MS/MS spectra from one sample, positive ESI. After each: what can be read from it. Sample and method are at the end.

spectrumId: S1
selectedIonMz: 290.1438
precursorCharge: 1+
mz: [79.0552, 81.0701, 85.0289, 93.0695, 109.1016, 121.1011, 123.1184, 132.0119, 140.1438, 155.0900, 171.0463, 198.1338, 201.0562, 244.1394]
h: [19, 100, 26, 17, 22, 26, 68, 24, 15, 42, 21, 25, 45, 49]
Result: Likely formula C13H23NO4S ([M+H]+, ion C13H24NO4S+). Observed at 4.1 min.
Assigned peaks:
79.0552 = C6H7+
81.0701 = C6H9+
85.0289 = C4H5O2+
93.0695 = C7H9+
109.1016 = C8H13+
121.1011 = C9H13+
123.1184 = C9H15+
132.0119 = C4H6NO2S+
140.1438 = C9H18N+
155.0900 = C9H15S+
198.1338 = C11H20NS+ loss of C2H4O4
244.1394 = C12H22NO2S+ loss of CH2O2

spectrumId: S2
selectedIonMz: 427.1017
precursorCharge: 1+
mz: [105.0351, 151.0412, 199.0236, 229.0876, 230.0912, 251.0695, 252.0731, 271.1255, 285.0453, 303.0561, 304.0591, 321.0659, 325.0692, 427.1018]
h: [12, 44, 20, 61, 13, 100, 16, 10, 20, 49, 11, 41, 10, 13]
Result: Likely formula C20H20O9 ([M+Na]+, ion C20H20NaO9+). Observed at 3.9 min.
Chance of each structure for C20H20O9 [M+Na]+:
COc1ccc(C(=O)c2ccccc2)c(OC2OC(C(=O)O)C(O)C(O)C2O)c1 (in silico) 0.15
not listed 0.85
Assigned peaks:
105.0351 = C7H5O+
151.0412 = C8H7O3+
251.0695 = C14H12NaO3+
321.0659 = C15H13O8+
325.0692 = C16H14NaO6+
427.1018 = precursor

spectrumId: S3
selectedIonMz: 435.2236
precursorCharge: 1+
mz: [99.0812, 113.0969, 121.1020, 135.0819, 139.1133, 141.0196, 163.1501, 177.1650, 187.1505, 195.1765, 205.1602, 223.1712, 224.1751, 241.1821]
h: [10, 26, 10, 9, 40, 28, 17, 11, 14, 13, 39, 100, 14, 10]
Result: Likely formula C20H34O10 ([M+H]+, ion C20H35O10+). Observed at 4.0 min.
Assigned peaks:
99.0812 = C6H11O+
113.0969 = C7H13O+
121.1020 = C9H13+
135.0819 = C9H11O+
139.1133 = C9H15O+
141.0196 = C6H5O4+
163.1501 = C12H19+
177.1650 = C13H21+
187.1505 = C14H19+
195.1765 = C13H23O+
205.1602 = C14H21O+
223.1712 = C14H23O2+
241.1821 = C14H25O3+

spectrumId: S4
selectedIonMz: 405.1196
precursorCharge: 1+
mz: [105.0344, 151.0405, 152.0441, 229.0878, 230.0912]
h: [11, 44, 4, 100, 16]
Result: Likely formula C20H20O9 ([M+H]+, ion C20H21O9+). Observed at 3.9 min.
Chance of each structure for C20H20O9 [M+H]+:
COc1ccc(C(=O)c2ccccc2)c(OC2OC(C(=O)O)C(O)C(O)C2O)c1 (in silico) 0.20
not listed 0.80
Assigned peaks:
105.0344 = C7H5O+
151.0405 = C8H7O3+
229.0878 = C14H13O3+

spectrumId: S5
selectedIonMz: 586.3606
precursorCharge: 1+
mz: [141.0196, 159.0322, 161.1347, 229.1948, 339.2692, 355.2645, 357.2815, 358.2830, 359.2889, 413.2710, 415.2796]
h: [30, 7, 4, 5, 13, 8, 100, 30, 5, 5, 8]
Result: Likely formula C30H48O10 ([M+NH4]+, ion C30H52NO10+). Observed at 5.2 min.
Chance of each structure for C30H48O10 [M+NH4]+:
CC(CCC(=O)O)C1CCC2C3C(O)CC4CC(OC5OC(C(=O)O)C(O)C(O)C5O)CCC4(C)C3CCC12C 0.14
chenodeoxycholoyl-24-O-(beta-glucuronate), CC(CCC(=O)OC1OC(C(=O)O)C(O)C(O)C1O)C1CCC2C3C(O)CC4CC(O)CCC4(C)C3CCC12C 0.11
hyodeoxycholate 6-O-(beta-glucuronate), CC(CCC(=O)O)C1CCC2C3CC(OC4OC(C(=O)O)C(O)C(O)C4O)C4CC(O)CCC4(C)C3CCC12C 0.06
deoxycholic acid 3-glucuronide, CC(CCC(=O)O)C1CCC2C3CCC4CC(OC5OC(C(=O)O)C(O)C(O)C5O)CCC4(C)C3CC(O)C12C 0.05
not listed 0.64
Assigned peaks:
141.0196 = C6H5O4+
161.1347 = C12H17+
229.1948 = C17H25+
357.2815 = C24H37O2+

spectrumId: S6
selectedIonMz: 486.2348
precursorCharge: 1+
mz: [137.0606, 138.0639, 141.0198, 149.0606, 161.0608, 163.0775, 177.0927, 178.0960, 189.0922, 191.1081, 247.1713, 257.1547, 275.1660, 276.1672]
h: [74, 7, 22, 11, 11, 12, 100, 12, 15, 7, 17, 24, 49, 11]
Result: Likely formula C23H32O10 ([M+NH4]+, ion C23H36NO10+). Observed at 4.3 min.
Assigned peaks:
137.0606 = C8H9O2+
141.0198 = C6H5O4+
149.0606 = C9H9O2+
161.0608 = C10H9O2+
163.0775 = C10H11O2+
177.0927 = C11H13O2+
189.0922 = C12H13O2+
191.1081 = C12H15O2+
247.1713 = C16H23O2+
257.1547 = C17H21O2+
275.1660 = C17H23O3+

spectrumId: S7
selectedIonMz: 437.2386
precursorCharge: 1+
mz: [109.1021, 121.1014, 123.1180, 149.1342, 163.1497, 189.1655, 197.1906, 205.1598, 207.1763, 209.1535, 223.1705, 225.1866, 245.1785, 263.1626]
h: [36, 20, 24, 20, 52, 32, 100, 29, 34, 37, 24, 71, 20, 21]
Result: Likely formula C20H36O10 ([M+H]+, ion C20H37O10+). Observed at 4.5 min.
Assigned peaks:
109.1021 = C8H13+
121.1014 = C9H13+
123.1180 = C9H15+
149.1342 = C11H17+
163.1497 = C12H19+
189.1655 = C14H21+
197.1906 = C13H25O+
205.1598 = C14H21O+
207.1763 = C14H23O+
209.1535 = C13H21O2+
223.1705 = C14H23O2+
225.1866 = C14H25O2+
245.1785 = C13H25O4+

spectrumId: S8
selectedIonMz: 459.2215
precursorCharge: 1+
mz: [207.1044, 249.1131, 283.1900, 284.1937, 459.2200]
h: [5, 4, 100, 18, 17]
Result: Likely formula C20H36O10 ([M+Na]+, ion C20H36NaO10+). Observed at 4.5 min.
Assigned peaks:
207.1044 = C12H15O3+
283.1900 = C14H28NaO4+
459.2200 = precursor

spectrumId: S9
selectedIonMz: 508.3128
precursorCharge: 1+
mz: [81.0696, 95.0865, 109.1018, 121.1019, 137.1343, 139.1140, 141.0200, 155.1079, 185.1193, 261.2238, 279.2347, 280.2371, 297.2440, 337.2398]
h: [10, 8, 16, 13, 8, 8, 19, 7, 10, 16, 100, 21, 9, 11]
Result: Likely formula C24H42O10 ([M+NH4]+, ion C24H46NO10+). Observed at 5.0 min.
Chance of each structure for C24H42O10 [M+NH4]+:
12-Hydroxy-13-O-glucuronoside-octadec-9Z-enoate, CCCCCC(O)C(CC=CCCCCCCCC(=O)O)OC1OC(C(=O)O)C(O)C(O)C1O 0.10
9-Hydroxy-10-O-glucuronoside-12Z-octadecenoate, CCCCCC=CCC(OC1OC(C(=O)O)C(O)C(O)C1O)C(O)CCCCCCCC(=O)O 0.08
12-O-Glucuronoside-13-hydroxyoctadec-9Z-enoate, CCCCCC(OC1OC(C(=O)O)C(O)C(O)C1O)C(O)CC=CCCCCCCCC(=O)O 0.08
10-Hydroxy-octadec-12Z-enoate-9-glucuronide, CCCCCC=CCC(O)C(CCCCCCCC(=O)O)OC1OC(C(=O)O)C(O)C(O)C1O 0.07
not listed 0.67
Assigned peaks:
81.0696 = C6H9+
95.0865 = C7H11+
109.1018 = C8H13+
121.1019 = C9H13+
137.1343 = C10H17+
139.1140 = C9H15O+
141.0200 = C6H5O4+
155.1079 = C9H15O2+
185.1193 = C10H17O3+
261.2238 = C18H29O+
279.2347 = C18H31O2+
297.2440 = C18H33O3+

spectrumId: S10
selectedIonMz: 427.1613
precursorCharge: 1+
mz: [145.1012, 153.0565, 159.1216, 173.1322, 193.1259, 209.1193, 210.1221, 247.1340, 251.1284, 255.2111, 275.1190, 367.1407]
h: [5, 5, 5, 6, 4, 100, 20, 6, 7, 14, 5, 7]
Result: Composition C20H27O10+; not identified further. Observed at 4.8 min.
Assigned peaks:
145.1012 = C11H13+
153.0565 = C8H9O3+
173.1322 = C13H17+
193.1259 = C12H17O2+
209.1193 = C12H17O3+
247.1340 = C15H19O3+
251.1284 = C14H19O4+
367.1407 = C18H23O8+ loss of C2H4O2

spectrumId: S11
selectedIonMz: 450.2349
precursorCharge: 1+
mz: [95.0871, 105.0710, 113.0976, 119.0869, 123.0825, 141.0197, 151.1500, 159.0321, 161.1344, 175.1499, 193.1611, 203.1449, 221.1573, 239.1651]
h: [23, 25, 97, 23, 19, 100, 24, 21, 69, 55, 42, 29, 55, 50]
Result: Composition C20H36NO10+; not identified further. Observed at 4.0 min.
Assigned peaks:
95.0871 = C7H11+
105.0710 = C8H9+
113.0976 = C7H13O+
119.0869 = C9H11+
123.0825 = C8H11O+
141.0197 = C6H5O4+
151.1500 = C11H19+
161.1344 = C12H17+
175.1499 = C13H19+
193.1611 = C13H21O+
203.1449 = C14H19O+
221.1573 = C14H21O2+
239.1651 = C14H23O3+

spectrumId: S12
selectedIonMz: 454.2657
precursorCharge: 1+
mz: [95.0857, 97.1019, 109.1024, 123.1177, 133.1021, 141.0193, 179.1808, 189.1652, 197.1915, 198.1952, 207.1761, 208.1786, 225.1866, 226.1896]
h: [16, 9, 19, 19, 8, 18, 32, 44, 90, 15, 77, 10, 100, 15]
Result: Likely formula C20H36O10 ([M+NH4]+, ion C20H40NO10+). Likely class: Fatty Acyls. Observed at 4.5 min.
Assigned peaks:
95.0857 = C7H11+
97.1019 = C7H13+
109.1024 = C8H13+
123.1177 = C9H15+
133.1021 = C10H13+
141.0193 = C6H5O4+
179.1808 = C13H23+
189.1652 = C14H21+
197.1915 = C13H25O+
207.1761 = C14H23O+
225.1866 = C14H25O2+

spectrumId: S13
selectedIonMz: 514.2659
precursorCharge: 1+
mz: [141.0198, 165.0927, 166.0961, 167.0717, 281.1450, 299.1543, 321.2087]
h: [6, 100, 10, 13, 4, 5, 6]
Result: Likely formula C25H36O10 ([M+NH4]+, ion C25H40NO10+). Observed at 4.7 min.
Chance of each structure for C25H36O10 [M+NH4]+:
alpha-CMBHC glucuronide, Cc1c(C)c2c(c(C)c1OC1OC(C(=O)O)C(O)C(O)C1O)CCC(C)(CCCC(C)C(=O)O)O2 0.19
not listed 0.81
Assigned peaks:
141.0198 = C6H5O4+
165.0927 = C10H13O2+
167.0717 = C9H11O3+
299.1543 = C15H23O6+
321.2087 = C19H29O4+

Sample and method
Source: Homo sapiens
MS platform: impact
Preparation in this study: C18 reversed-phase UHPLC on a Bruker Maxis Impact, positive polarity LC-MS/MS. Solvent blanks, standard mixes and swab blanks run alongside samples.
Material: Urine
Clinical group: type 1 diabetes
Method: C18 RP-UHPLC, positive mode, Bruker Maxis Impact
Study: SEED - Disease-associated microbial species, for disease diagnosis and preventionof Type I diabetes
